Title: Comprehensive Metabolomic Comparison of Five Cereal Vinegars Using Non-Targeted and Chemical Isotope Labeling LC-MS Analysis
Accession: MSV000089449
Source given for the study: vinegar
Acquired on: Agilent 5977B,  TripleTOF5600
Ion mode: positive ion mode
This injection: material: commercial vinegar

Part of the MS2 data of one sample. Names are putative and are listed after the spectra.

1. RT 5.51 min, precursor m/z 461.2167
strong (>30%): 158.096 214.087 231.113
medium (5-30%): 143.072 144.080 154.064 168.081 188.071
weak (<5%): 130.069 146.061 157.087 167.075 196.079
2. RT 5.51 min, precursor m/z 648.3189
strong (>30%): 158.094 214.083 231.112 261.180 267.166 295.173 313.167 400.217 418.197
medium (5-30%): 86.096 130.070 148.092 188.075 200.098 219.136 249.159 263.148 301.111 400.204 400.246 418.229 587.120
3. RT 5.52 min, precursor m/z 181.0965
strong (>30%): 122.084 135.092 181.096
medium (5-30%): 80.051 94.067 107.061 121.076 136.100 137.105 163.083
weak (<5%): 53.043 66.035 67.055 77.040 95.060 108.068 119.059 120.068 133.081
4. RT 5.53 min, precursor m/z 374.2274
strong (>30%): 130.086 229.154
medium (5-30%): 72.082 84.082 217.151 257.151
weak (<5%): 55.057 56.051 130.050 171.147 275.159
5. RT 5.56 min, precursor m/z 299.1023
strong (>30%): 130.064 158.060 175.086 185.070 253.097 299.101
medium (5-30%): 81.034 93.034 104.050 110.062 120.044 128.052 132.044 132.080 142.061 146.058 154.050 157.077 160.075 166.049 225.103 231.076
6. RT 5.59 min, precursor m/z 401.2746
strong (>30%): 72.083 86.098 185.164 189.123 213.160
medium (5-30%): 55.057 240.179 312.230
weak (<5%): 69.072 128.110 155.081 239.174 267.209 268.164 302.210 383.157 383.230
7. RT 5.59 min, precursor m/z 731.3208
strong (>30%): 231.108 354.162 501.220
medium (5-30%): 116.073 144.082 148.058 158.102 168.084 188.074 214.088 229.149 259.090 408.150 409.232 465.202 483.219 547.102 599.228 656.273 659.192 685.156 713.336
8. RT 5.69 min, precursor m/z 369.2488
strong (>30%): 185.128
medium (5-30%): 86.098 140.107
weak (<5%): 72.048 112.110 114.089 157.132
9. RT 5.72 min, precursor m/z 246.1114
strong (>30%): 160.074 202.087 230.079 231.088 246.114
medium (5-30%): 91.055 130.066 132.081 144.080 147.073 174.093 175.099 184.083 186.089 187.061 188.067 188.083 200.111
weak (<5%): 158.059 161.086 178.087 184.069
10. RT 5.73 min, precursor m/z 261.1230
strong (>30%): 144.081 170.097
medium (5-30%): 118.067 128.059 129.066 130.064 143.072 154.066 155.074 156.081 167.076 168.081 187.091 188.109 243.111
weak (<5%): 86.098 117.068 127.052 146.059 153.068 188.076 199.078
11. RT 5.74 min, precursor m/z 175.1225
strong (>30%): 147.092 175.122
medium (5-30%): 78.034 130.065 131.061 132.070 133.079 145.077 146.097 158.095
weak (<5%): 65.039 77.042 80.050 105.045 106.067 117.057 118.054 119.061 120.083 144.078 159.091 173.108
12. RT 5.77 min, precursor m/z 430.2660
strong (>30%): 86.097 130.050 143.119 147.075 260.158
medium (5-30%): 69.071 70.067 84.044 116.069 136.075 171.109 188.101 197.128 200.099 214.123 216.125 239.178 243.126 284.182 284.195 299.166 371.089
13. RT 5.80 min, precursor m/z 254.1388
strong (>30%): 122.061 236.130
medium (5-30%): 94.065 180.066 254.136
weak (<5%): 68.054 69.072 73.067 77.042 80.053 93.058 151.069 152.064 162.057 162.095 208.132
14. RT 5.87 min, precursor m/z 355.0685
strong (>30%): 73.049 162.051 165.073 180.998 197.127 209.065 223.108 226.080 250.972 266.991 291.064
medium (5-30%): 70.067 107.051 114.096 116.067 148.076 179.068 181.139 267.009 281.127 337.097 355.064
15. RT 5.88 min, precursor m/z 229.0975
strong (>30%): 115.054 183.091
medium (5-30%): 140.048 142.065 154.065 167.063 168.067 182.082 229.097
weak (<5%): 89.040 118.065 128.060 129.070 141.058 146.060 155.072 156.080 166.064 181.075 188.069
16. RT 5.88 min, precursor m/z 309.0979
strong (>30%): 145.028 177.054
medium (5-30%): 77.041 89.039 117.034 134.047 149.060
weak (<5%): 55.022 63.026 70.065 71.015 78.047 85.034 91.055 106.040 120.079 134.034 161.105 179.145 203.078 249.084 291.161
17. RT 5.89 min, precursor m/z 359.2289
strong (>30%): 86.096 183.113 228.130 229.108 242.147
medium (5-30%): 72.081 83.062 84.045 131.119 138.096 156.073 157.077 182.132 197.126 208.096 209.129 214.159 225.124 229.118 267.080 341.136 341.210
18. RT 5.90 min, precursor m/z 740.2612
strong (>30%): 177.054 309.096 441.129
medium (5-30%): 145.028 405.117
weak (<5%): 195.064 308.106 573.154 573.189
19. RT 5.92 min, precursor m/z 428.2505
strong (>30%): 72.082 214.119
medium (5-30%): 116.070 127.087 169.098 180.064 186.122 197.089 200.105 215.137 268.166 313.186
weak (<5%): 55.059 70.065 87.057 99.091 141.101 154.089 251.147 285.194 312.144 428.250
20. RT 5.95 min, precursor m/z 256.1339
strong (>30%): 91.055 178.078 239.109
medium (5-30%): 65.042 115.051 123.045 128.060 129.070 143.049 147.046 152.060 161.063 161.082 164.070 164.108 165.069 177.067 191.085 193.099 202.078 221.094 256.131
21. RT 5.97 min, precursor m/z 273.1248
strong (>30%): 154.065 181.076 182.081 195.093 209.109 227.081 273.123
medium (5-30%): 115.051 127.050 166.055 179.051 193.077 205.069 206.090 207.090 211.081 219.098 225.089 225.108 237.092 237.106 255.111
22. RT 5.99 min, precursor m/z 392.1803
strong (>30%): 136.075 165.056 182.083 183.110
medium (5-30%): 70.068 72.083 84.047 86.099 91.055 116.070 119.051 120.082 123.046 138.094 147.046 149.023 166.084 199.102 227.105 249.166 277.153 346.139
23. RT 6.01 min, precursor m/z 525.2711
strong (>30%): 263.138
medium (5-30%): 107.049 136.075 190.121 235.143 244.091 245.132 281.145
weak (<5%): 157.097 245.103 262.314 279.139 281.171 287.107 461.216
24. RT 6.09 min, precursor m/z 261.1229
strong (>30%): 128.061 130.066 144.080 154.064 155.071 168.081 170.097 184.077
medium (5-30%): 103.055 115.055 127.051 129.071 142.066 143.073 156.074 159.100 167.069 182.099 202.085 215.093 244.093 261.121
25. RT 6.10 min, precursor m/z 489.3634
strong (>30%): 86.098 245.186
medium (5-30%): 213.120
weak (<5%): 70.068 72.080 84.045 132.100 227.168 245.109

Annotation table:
1 (461.2167): The ion is C26H29N4O4+.
Peak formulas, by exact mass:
- m/z 231.113 C13H15N2O2+
- m/z 214.087 C13H12NO2+
- m/z 188.071 C11H10NO2+
- m/z 168.081 C12H10N+
- m/z 158.096 C11H12N+
- m/z 146.061 C9H8NO+
2 (648.3189): Unassigned.
3 (181.0965): The ion is C9H13N2O2+.
Peak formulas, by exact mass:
- m/z 181.096 C9H13N2O2+ (precursor)
- m/z 136.100 C8H12N2+•
- m/z 135.092 C8H11N2+
- m/z 122.084 C7H10N2+•
- m/z 121.076 C7H9N2+
- m/z 107.061 C6H7N2+
4 (374.2274): Likely formula C17H31N3O6 ([M+H]+, ion C17H32N3O6+). Estimated probability 0.99.
Chance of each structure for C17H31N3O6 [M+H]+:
- COC(=O)NC(C(=O)NC(C(=O)NC(C(=O)O)C(C)C)C(C)C)C(C)C: 39%
- other: 61%
Peak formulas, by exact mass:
- m/z 257.151 C12H21N2O4+
- m/z 229.154 C11H21N2O3+
- m/z 130.086 C6H12NO2+
- m/z 84.082 C5H10N+
5 (299.1023): Likely formula C16H14N2O4 ([M+H]+, ion C16H15N2O4+). Estimated probability 0.98.
Chance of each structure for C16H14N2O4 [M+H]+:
- O=C(O)C1CC2(C(=O)Nc3ccccc32)C(c2ccco2)N1 (in silico): 13%
- other: 87%
Peak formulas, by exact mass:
- m/z 299.101 C16H15N2O4+ (precursor)
- m/z 253.097 C15H13N2O2+
- m/z 231.076 C12H11N2O3+
- m/z 225.103 C14H13N2O+
- m/z 185.070 C11H9N2O+
- m/z 175.086 C10H11N2O+
- m/z 158.060 C10H8NO+
- m/z 157.077 C10H9N2+
- m/z 154.050 C7H8NO3+
- m/z 132.080 C9H10N+
- m/z 132.044 C8H6NO+
- m/z 130.064 C9H8N+
- m/z 120.044 C7H6NO+
- m/z 104.050 C7H6N+
- m/z 93.034 C6H5O+
- m/z 81.034 C5H5O+
6 (401.2746): No annotation.
7 (731.3208): Best formula C36H40F2N10O5 as [M+H]+; not identified further.
Peak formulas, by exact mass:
- m/z 547.102 C23H13F2N10O5+
8 (369.2488): The ion is C18H33N4O4+. Estimated probability 0.99.
Peak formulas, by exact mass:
- m/z 185.128 C9H17N2O2+
- m/z 140.107 C8H14NO+
- m/z 86.098 C5H12N+
9 (246.1114): The ion is C14H16NO3+.
Peak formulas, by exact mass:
- m/z 246.114 C14H16NO3+ (precursor)
- m/z 231.088 C13H13NO3+•
- m/z 202.087 C12H12NO2+
- m/z 178.087 C10H12NO2+
- m/z 174.093 C11H12NO+
- m/z 158.059 C10H8NO+
- m/z 144.080 C10H10N+
- m/z 132.081 C9H10N+
- m/z 130.066 C9H8N+
- m/z 91.055 C7H7+
10 (261.1230): Likely formula C14H16N2O3 ([M+H]+, ion C14H17N2O3+). Likely class: Harmala alkaloids. Estimated probability 0.98.
Peak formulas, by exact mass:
- m/z 188.109 C12H14NO+
- m/z 170.097 C12H12N+
- m/z 168.081 C12H10N+
- m/z 156.081 C11H10N+
- m/z 155.074 C11H9N+•
- m/z 154.066 C11H8N+
- m/z 144.081 C10H10N+
- m/z 143.072 C10H9N+•
- m/z 129.066 C5H9N2O2+
11 (175.1225): Likely formula C11H14N2 ([M+H]+, ion C11H15N2+). Estimated probability 0.99.
Peak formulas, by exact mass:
- m/z 175.122 C11H15N2+ (precursor)
- m/z 159.091 C10H11N2+
- m/z 147.092 C9H11N2+
- m/z 146.097 C10H12N+
- m/z 145.077 C9H9N2+
- m/z 131.061 C8H7N2+
- m/z 130.065 C9H8N+
- m/z 119.061 C7H7N2+
- m/z 117.057 C8H7N+•
- m/z 105.045 C6H5N2+
- m/z 80.050 C5H6N+
- m/z 78.034 C5H4N+
- m/z 65.039 C5H5+
12 (430.2660): Likely formula C19H35N5O6 ([M+H]+, ion C19H36N5O6+).
Chance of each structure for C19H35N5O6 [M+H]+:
- CC(C)CC(NC(=O)C(NC(=O)C(C)N)C(C)C)C(=O)NC(CCC(N)=O)C(=O)O (in silico): 9%
- CCC(C)C(NC(=O)C(NC(=O)C(C)N)C(C)C)C(=O)NC(CCC(N)=O)C(=O)O (in silico): 3%
- other: 88%
Peak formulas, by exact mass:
- m/z 284.195 C9H26N5O5+
- m/z 284.182 C10H26N3O6+
- m/z 216.125 C11H14N5+
- m/z 214.123 C14H16NO+
- m/z 143.119 C7H15N2O+
- m/z 136.075 C8H10NO+
- m/z 130.050 C5H8NO3+
- m/z 86.097 C5H12N+
- m/z 84.044 C4H6NO+
- m/z 69.071 C5H9+
13 (254.1388): Likely formula C13H19NO4 ([M+H]+, ion C13H20NO4+).
Peak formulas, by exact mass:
- m/z 254.136 C13H20NO4+ (precursor)
- m/z 236.130 C13H18NO3+
- m/z 180.066 C9H10NO3+
- m/z 122.061 C7H8NO+
- m/z 94.065 C6H8N+
14 (355.0685): No annotation.
15 (229.0975): The ion is C13H13N2O2+. Estimated probability 1.00.
Peak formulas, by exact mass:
- m/z 229.097 C13H13N2O2+ (precursor)
- m/z 183.091 C12H11N2+
- m/z 168.067 C11H8N2+•
- m/z 154.065 C11H8N+
- m/z 142.065 C10H8N+
- m/z 115.054 C9H7+
16 (309.0979): The ion is C15H17O7+. Likely class: Cinnamic acids and derivatives. May be an in-source fragment.
Peak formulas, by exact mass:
- m/z 177.054 C10H9O3+
- m/z 149.060 C9H9O2+
- m/z 145.028 C9H5O2+
- m/z 117.034 C8H5O+
- m/z 89.039 C7H5+
17 (359.2289): Likely formula C16H30N4O5 ([M+H]+, ion C16H31N4O5+).
Chance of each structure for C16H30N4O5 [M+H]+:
- Ile-Gln-Val, CCC(C)C(N)C(=O)NC(CCC(N)=O)C(=O)NC(C(=O)O)C(C)C: 18%
- Leu-Gln-Val, CC(C)CC(N)C(=O)NC(CCC(N)=O)C(=O)NC(C(=O)O)C(C)C: 9%
- other: 73%
Peak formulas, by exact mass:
- m/z 229.118 C10H17N2O4+
- m/z 229.108 C11H17O5+
- m/z 225.124 C11H17N2O3+
- m/z 214.159 C15H20N+
- m/z 209.129 C11H17N2O2+
- m/z 197.126 C5H17N4O4+
- m/z 183.113 C9H15N2O2+
- m/z 157.077 C10H9N2+
- m/z 131.119 C6H15N2O+
- m/z 86.096 C5H12N+
- m/z 84.045 C4H6NO+
- m/z 83.062 C4H7N2+
- m/z 72.081 C4H10N+
18 (740.2612): The ion is C30H46NO20+.
Peak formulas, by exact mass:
- m/z 573.189 C18H37O20+
- m/z 441.129 C19H23NO11+•
- m/z 405.117 C20H21O9+
- m/z 309.096 C15H17O7+
- m/z 177.054 C10H9O3+
- m/z 145.028 C9H5O2+
19 (428.2505): Likely formula C19H33N5O6 ([M+H]+, ion C19H34N5O6+). Likely class: Carboxylic acids and derivatives.
Chance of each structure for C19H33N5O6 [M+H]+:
- CC(C)C(N)C(=O)NC(CC(N)=O)C(=O)NC(C(=O)N1CCCC1C(=O)O)C(C)C (in silico): 10%
- CC(C)C(NC(=O)C(N)CC(N)=O)C(=O)NC(C(=O)N1CCCC1C(=O)O)C(C)C (in silico): 6%
- other: 84%
Peak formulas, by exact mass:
- m/z 428.250 C19H34N5O6+ (precursor)
- m/z 313.186 C14H25N4O4+
- m/z 268.166 C13H22N3O3+
- m/z 214.119 C9H16N3O3+
- m/z 169.098 C8H13N2O2+
- m/z 127.087 C6H11N2O+
20 (256.1339): Likely formula C16H17NO2 ([M+H]+, ion C16H18NO2+). Likely class: Isoquinolines and derivatives.
Chance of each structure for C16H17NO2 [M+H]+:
- 1-benzyl-1,2,3,4-tetrahydroisoquinoline-6,7-diol, Oc1cc2c(cc1O)C(Cc1ccccc1)NCC2: 44%
- 3-benzyl-1,2,3,4-tetrahydroisoquinoline-6,7-diol, Oc1cc2c(cc1O)CC(Cc1ccccc1)NC2: 8%
- other: 48%
Peak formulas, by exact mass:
- m/z 256.131 C16H18NO2+ (precursor)
- m/z 239.109 C16H15O2+
- m/z 191.085 C15H11+
- m/z 178.078 C14H10+•
- m/z 165.069 C13H9+
- m/z 164.108 C10H14NO+
- m/z 164.070 C9H10NO2+
- m/z 143.049 C10H7O+
- m/z 129.070 C10H9+
- m/z 123.045 C7H7O2+
- m/z 91.055 C7H7+
21 (273.1248): Likely formula C15H16N2O3 ([M+H]+, ion C15H17N2O3+).
Chance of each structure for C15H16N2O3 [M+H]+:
- 4-(9H-Pyrido[3,4-b]indol-1-yl)-1,2,4-butanetriol, OCC(O)CC(O)c1nccc2c1[nH]c1ccccc12: 19%
- OCC(O)C(O)Cc1nccc2c1[nH]c1ccccc12 (in silico): 12%
- other: 69%
Peak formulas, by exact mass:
- m/z 273.123 C15H17N2O3+ (precursor)
- m/z 227.081 C13H11N2O2+
- m/z 209.109 C14H13N2+
- m/z 207.090 C11H13NO3+•
- m/z 195.093 C13H11N2+
- m/z 193.077 C13H9N2+
- m/z 182.081 C9H12NO3+
- m/z 181.076 C12H9N2+
- m/z 179.051 C13H7O+
- m/z 154.065 C11H8N+
- m/z 127.050 C5H7N2O2+
- m/z 115.051 C4H7N2O2+
22 (392.1803): The ion is C19H26N3O6+. Estimated probability 0.91.
Peak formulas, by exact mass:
- m/z 346.139 C17H20N3O5+
- m/z 227.105 C13H13N3O+•
- m/z 182.083 C12H10N2+•
- m/z 165.056 C9H9O3+
- m/z 149.023 C8H5O3+
- m/z 136.075 C8H10NO+
- m/z 116.070 C5H10NO2+
- m/z 91.055 C7H7+
23 (525.2711): The ion is C28H37N4O6+. Likely class: Carboxylic acids and derivatives. Estimated probability 1.00.
Peak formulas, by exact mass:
- m/z 281.171 C11H25N2O6+
- m/z 281.145 C9H21N4O6+
- m/z 245.132 C19H17+
- m/z 244.091 C9H14N3O5+
- m/z 235.143 C13H19N2O2+
- m/z 136.075 C6H8N4+•
- m/z 107.049 C7H7O+
24 (261.1229): Likely formula C14H16N2O3 ([M+H]+, ion C14H17N2O3+).
Peak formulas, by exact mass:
- m/z 261.121 C14H17N2O3+ (precursor)
- m/z 215.093 C13H13NO2+•
- m/z 202.085 C12H12NO2+
- m/z 170.097 C12H12N+
- m/z 168.081 C12H10N+
- m/z 155.071 C8H11O3+
- m/z 154.064 C11H8N+
- m/z 143.073 C10H9N+•
- m/z 142.066 C10H8N+
- m/z 130.066 C9H8N+
- m/z 129.071 C10H9+
- m/z 127.051 C5H7N2O2+
- m/z 115.055 C9H7+
- m/z 103.055 C8H7+
25 (489.3634): The ion is C24H49N4O6+. Likely class: Carboxylic acids and derivatives. Estimated probability 1.00.
Peak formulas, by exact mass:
- m/z 245.186 C12H25N2O3+
- m/z 213.120 C5H17N4O5+
